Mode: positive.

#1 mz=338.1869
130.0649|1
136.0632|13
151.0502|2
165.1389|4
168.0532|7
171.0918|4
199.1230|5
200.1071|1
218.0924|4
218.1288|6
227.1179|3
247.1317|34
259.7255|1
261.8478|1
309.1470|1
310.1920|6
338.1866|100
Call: Tentative composition C20H24N3O2+. Eluted at 4.2 min.
Fragment ions: 338.1866: C20H24N3O2+ (precursor); 310.1920: C19H24N3O+ (loss of CO); 247.1317: C13H17N3O2+•; 227.1179: C14H15N2O+; 218.1288: C12H16N3O+; 218.0924: C11H12N3O2+; 200.1071: C13H14NO+; 199.1230: C13H15N2+; 171.0918: C11H11N2+; 165.1389: C10H17N2+; 151.0502: C7H7N2O2+; 136.0632: C7H8N2O+•; 130.0649: C9H8N+

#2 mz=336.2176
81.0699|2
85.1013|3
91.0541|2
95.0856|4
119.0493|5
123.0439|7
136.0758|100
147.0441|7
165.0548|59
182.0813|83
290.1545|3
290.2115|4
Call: C10:0 N-Acyl Tyrosine, C19H29NO4, [M+H]+, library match (level 2). SMILES CCCCCCCCCC(=O)NC(Cc1ccc(O)cc1)C(=O)O. Eluted at 4.6 min.
Fragment ions: 290.2115: C18H28NO2+ (loss of CH2O2); 182.0813: C9H12NO3+; 165.0548: C9H9O3+; 147.0441: C9H7O2+; 136.0758: C8H10NO+ tyrosine immonium; 123.0439: C7H7O2+; 119.0493: C8H7O+; 95.0856: C7H11+; 91.0541: C7H7+ benzyl/tropylium; 85.1013: C6H13+; 81.0699: C6H9+

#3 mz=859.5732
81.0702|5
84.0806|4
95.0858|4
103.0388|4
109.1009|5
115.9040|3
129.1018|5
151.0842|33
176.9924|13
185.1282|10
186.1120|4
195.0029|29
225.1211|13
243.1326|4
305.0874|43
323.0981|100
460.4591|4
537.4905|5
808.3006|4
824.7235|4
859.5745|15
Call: No annotation. Eluted at 5.4 min.

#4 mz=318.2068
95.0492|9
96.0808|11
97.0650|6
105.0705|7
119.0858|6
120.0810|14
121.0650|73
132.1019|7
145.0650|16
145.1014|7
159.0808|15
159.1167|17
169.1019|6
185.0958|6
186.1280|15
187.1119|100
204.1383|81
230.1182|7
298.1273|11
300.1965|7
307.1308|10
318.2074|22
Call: The ion is C19H28NO3+. Eluted at 4.1 min.
Fragment ions: 318.2074: C19H28NO3+ (precursor); 300.1965: C19H26NO2+ (loss of H2O); 230.1182: C14H16NO2+ (loss of C5H12O); 204.1383: C13H18NO+; 187.1119: C13H15O+; 186.1280: C13H16N+; 185.0958: C13H13O+; 169.1019: C13H13+; 159.1167: C12H15+; 159.0808: C11H11O+; 145.1014: C11H13+; 145.0650: C10H9O+; 132.1019: C6H14NO2+; 121.0650: C8H9O+; 120.0810: C8H10N+; 119.0858: C9H11+; 105.0705: C8H9+; 97.0650: C6H9O+; 96.0808: C6H10N+; 95.0492: C6H7O+

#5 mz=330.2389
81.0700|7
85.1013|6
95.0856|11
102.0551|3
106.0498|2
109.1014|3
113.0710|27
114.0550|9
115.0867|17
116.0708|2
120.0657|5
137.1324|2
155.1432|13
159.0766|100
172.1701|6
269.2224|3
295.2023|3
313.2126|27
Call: Level 2: C16H31N3O4 | [M+H]+ | OC(=O)C(CCCNC(N)=O)NC(=O)CCCCCCCCC. Eluted at 3.9 min.
Fragment ions: 313.2126: C16H29N2O4+ (loss of NH3); 295.2023: C16H27N2O3+ (loss of H2O + NH3); 269.2224: C15H29N2O2+ (loss of CH3NO2); 172.1701: C10H22NO+; 159.0766: C6H11N2O3+; 155.1432: C10H19O+; 137.1324: C10H17+; 116.0708: C5H10NO2+; 115.0867: C5H11N2O+; 114.0550: C5H8NO2+; 113.0710: C5H9N2O+; 106.0498: C3H8NO3+; 95.0856: C7H11+; 85.1013: C6H13+; 81.0700: C6H9+

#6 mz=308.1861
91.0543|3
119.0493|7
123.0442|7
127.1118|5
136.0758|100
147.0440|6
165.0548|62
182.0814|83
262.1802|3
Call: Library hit: Tyr-C8:0; C17H25NO4; [M+H]+; CCCCCCCC(=O)NC(Cc1ccc(O)cc1)C(=O)O. Regioisomers cannot be ruled out by MS2. Eluted at 3.9 min.
Fragment ions: 262.1802: C16H24NO2+ (loss of CH2O2); 182.0814: C9H12NO3+; 165.0548: C9H9O3+; 147.0440: C9H7O2+; 136.0758: C8H10NO+ tyrosine immonium; 127.1118: C8H15O+; 123.0442: C7H7O2+; 119.0493: C8H7O+; 91.0543: C7H7+ benzyl/tropylium

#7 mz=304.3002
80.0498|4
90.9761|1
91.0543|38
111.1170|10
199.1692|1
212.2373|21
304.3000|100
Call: The ion is C21H38N+. Likely class: Benzene and substituted derivatives. Eluted at 5.5 min.
Fragment ions: 304.3000: C21H38N+ (precursor); 212.2373: C14H30N+ (loss of C7H8); 111.1170: C8H15+; 91.0543: C7H7+; 80.0498: C5H6N+

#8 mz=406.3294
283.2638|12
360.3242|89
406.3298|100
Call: The ion is C23H45NNaO3+. Eluted at 5.8 min.
Fragment ions: 406.3298: C23H45NNaO3+ (precursor); 360.3242: C22H43NNaO+ (loss of CH2O2); 283.2638: C18H35O2+
Chance of each structure for C23H45NO3 [M+Na]+: Serinolamide A, CCCCCCCCCCCCCC=CCCC(=O)N(C)C(CO)COC 0.15; 11-(dodecanoylamino)undecanoic acid, CCCCCCCCCCCC(=O)NCCCCCCCCCCC(=O)O 0.04; not listed 0.81

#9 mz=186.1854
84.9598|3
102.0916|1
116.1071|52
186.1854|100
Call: Ion C11H24NO+, likely [M+H]+ of C11H23NO; structure open. Eluted at 4.9 min.
Fragment ions: 186.1854: C11H24NO+ (precursor); 116.1071: C6H14NO+ (loss of C5H10)
Chance of each structure for C11H23NO [M+H]+: CCC(C)CNC(=O)C(C)C(C)C (in silico) 0.12; N-[(2S)-2-methylbutyl]hexanamide, CCCCCC(=O)NCC(C)CC 0.08; 3-methyl-N-(2-methylbutyl)pentanamide, CCC(C)CNC(=O)CC(C)CC 0.08; N-pentylhexanamide, CCCCCNC(=O)CCCCC 0.07; not listed 0.65

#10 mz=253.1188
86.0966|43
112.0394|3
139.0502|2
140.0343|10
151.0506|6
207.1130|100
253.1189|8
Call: Ion C12H17N2O4+, likely [M+H]+ of C12H16N2O4; structure open. Likely class: Carboxylic acids and derivatives. Eluted at 4.0 min.
Fragment ions: 253.1189: C12H17N2O4+ (precursor); 207.1130: C11H15N2O2+ (loss of CH2O2); 151.0506: C7H7N2O2+; 140.0343: C6H6NO3+; 86.0966: C5H12N+
Chance of each structure for C12H16N2O4 [M+H]+: CCC(C)C(NC(=O)c1ncccc1O)C(=O)O 0.16; not listed 0.84

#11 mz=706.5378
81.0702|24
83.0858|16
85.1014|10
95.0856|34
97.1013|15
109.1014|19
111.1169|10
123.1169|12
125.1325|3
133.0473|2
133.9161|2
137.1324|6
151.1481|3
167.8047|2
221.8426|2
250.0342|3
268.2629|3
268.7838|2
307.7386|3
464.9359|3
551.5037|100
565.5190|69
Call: Level 3: PE 33:0 | C38H76NO8P | [M+H]+. Eluted at 5.6 min.
Fragment ions: 565.5190: C36H69O4+; 551.5037: C35H67O4+; 137.1324: C10H17+; 123.1169: C9H15+; 111.1169: C8H15+; 109.1014: C8H13+; 97.1013: C7H13+; 95.0856: C7H11+; 85.1014: C6H13+; 83.0858: C6H11+; 81.0702: C6H9+

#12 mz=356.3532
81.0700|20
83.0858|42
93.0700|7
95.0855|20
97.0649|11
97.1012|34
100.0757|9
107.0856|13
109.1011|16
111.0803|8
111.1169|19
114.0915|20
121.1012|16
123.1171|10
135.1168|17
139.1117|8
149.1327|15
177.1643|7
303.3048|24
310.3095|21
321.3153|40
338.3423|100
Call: The ion is C22H46NO2+. Eluted at 5.7 min.
Fragment ions: 338.3423: C22H44NO+ (loss of H2O); 321.3153: C22H41O+ (loss of H2O + NH3); 303.3048: C22H39+ (loss of 2 H2O + NH3); 177.1643: C13H21+; 149.1327: C11H17+; 139.1117: C9H15O+; 135.1168: C10H15+; 123.1171: C9H15+; 121.1012: C9H13+; 114.0915: C6H12NO+; 111.1169: C8H15+; 111.0803: C7H11O+; 109.1011: C8H13+; 107.0856: C8H11+; 100.0757: C5H10NO+; 97.1012: C7H13+; 97.0649: C6H9O+; 95.0855: C7H11+; 93.0700: C7H9+; 83.0858: C6H11+; 81.0700: C6H9+

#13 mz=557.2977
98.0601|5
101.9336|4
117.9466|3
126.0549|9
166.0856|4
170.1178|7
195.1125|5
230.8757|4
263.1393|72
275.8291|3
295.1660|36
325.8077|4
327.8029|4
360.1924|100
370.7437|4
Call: Ion C29H41N4O7+, likely [M+H]+ of C29H40N4O7; structure open. Eluted at 4.2 min.
Fragment ions: 360.1924: C19H26N3O4+; 295.1660: C15H23N2O4+; 263.1393: C14H19N2O3+; 195.1125: C10H15N2O2+; 170.1178: C9H16NO2+; 166.0856: C9H12NO2+; 126.0549: C6H8NO2+; 98.0601: C5H8NO+

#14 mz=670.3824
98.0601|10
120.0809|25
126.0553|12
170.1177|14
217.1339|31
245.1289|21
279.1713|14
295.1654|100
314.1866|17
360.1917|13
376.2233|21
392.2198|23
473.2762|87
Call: Ion C35H52N5O8+, likely [M+H]+ of C35H51N5O8; structure open. Likely class: Polypeptides. Eluted at 4.6 min.
Fragment ions: 473.2762: C25H37N4O5+; 376.2233: C20H30N3O4+; 360.1917: C19H26N3O4+; 314.1866: C18H24N3O2+; 295.1654: C15H23N2O4+; 279.1713: C15H23N2O3+; 245.1289: C14H17N2O2+; 217.1339: C13H17N2O+; 170.1177: C9H16NO2+; 126.0553: C6H8NO2+; 120.0809: C8H10N+; 98.0601: C5H8NO+

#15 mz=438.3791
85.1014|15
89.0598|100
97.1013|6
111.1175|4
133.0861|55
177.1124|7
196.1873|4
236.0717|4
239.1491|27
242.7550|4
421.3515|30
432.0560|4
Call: Ion C23H52NO6+, likely [M+NH4]+ of C23H48O6; structure open. Likely class: Organooxygen compounds. Eluted at 5.6 min.
Fragment ions: 421.3515: C23H49O6+ (loss of NH3); 239.1491: C10H23O6+; 97.1013: C7H13+; 85.1014: C6H13+
Chance of each structure for C23H48O6 [M+NH4]+: 2-[2-[2-[2-(2-tridecoxyethoxy)ethoxy]ethoxy]ethoxy]ethanol, CCCCCCCCCCCCCOCCOCCOCCOCCOCCO 0.30; not listed 0.70

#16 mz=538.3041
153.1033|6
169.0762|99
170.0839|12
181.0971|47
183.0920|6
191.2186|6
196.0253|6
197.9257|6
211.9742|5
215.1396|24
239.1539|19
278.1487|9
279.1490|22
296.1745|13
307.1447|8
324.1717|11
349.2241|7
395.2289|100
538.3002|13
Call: Unknown. Eluted at 4.2 min.

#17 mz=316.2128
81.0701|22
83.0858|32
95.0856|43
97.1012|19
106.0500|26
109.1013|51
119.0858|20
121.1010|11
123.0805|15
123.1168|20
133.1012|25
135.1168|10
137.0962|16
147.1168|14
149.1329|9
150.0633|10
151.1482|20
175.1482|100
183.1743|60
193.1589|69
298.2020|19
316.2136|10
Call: Ion C16H30NO5+, likely [M+H]+ of C16H29NO5; structure open. Eluted at 4.1 min.
Fragment ions: 316.2136: C16H30NO5+ (precursor); 298.2020: C16H28NO4+ (loss of H2O); 193.1589: C13H21O+; 183.1743: C12H23O+; 175.1482: C13H19+; 151.1482: C11H19+; 149.1329: C11H17+; 147.1168: C11H15+; 137.0962: C9H13O+; 135.1168: C10H15+; 133.1012: C10H13+; 123.1168: C9H15+; 123.0805: C8H11O+; 121.1010: C9H13+; 119.0858: C9H11+; 109.1013: C8H13+; 106.0500: C3H8NO3+; 97.1012: C7H13+; 95.0856: C7H11+; 83.0858: C6H11+; 81.0701: C6H9+

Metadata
Organism: Bacillus subtilis
Mass spectrometer: Q Exactive
This injection: strain: ALBA01; treatment: pre-ST (never exposed to fungus)
Title: Bacillus-Fungus interaction IV
